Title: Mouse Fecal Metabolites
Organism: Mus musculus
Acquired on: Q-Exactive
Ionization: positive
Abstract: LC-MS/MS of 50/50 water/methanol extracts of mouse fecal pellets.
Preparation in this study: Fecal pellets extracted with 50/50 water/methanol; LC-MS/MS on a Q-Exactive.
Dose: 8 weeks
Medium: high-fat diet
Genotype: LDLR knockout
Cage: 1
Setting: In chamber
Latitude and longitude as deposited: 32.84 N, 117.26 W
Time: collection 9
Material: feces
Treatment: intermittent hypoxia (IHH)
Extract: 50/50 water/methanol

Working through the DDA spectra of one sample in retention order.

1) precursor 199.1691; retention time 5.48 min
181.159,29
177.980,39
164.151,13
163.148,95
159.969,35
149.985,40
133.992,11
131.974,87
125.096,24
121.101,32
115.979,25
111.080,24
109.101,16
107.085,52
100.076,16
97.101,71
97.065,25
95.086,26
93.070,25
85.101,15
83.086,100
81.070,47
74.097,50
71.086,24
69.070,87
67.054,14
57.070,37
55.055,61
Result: Ion C12H23O2+, likely [M+H]+ of C12H22O2; structure open. (p = 0.97).
Chance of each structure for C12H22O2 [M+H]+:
5-Dodecanolide, CCCCCCCC1CCCC(=O)O1: 0.08
5-heptyl-3-methyloxolan-2-one, CCCCCCCC1CC(C)C(=O)O1: 0.05
other: 0.87

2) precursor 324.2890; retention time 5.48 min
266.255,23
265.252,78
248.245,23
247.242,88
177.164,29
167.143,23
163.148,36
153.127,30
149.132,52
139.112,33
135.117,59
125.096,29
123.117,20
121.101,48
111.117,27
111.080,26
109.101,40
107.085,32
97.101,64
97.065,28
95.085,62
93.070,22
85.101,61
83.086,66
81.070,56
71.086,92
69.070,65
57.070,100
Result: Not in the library, but it fragments like FA 18:1 amide offset by +42.0106 = +C2H2O. Ion C20H38NO2+, neutral C20H37NO2. Likely change: an acetyl group added. The scaffold is a hypothesis.

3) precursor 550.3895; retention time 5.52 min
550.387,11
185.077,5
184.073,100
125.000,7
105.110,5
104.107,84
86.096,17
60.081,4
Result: Lipid: LPC 20:1 (C28H56NO7P, [M+H]+).

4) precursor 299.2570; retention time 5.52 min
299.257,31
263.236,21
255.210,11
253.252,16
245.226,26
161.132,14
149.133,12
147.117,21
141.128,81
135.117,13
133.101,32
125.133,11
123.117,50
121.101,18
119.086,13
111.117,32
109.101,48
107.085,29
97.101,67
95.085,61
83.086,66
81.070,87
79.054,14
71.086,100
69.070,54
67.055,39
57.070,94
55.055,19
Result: Ion formula C18H35O3+; adduct and structure open. (p = 1.00)

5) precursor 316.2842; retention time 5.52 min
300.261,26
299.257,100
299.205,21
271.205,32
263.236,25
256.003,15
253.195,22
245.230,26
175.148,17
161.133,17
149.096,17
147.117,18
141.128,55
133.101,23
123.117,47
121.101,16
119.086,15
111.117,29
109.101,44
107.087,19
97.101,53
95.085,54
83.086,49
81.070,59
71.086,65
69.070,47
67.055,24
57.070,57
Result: Ion C18H38NO3+, likely [M+NH4]+ of C18H34O3; structure open. (p = 0.97).
Chance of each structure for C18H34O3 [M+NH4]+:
10-Oxooctadecanoic acid, CCCCCCCCC(=O)CCCCCCCCC(=O)O: 0.08
13-oxo-octadecanoic acid, CCCCCC(=O)CCCCCCCCCCCC(=O)O: 0.05
9-Oxooctadecanoic acid, CCCCCCCCCC(=O)CCCCCCCC(=O)O: 0.05
12-Oxooctadecanoic acid, CCCCCCC(=O)CCCCCCCCCCC(=O)O: 0.05
8-oxo-octadecanoic acid, CCCCCCCCCCC(=O)CCCCCCC(=O)O: 0.04
other: 0.73

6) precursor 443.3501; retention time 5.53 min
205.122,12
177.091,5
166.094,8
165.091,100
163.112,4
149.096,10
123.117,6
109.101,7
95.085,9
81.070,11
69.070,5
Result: Ion formula C29H47O3+; adduct and structure open. (p = 1.00).
Chance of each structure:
13'-carboxy-alpha-tocopherol, Cc1c(C)c2c(c(C)c1O)CCC(C)(CCCC(C)CCCC(C)CCCC(C)C(=O)O)O2 as [M+H-H2O]+: 0.14
CC(C)=CCCC(C)=CCCC(C)=CCCC(C)(O)CCc1c(C)c(O)c(C)c(C)c1O as [M+H]+: 0.13
other: 0.73

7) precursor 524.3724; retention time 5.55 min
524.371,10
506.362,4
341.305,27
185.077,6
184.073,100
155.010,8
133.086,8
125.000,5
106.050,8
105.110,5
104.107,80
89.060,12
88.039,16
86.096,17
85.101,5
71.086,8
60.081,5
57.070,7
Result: lysophosphatidylcholine; LPC 18:0; C26H54NO7P; [M+H]+.

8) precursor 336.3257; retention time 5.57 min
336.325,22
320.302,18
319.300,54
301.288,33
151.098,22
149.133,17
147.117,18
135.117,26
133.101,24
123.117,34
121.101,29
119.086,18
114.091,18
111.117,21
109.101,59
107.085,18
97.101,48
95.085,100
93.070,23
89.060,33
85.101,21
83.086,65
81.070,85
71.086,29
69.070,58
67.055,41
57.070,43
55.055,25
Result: Ion C22H42NO+, likely [M+H]+ of C22H41NO; structure open. (p = 0.91)
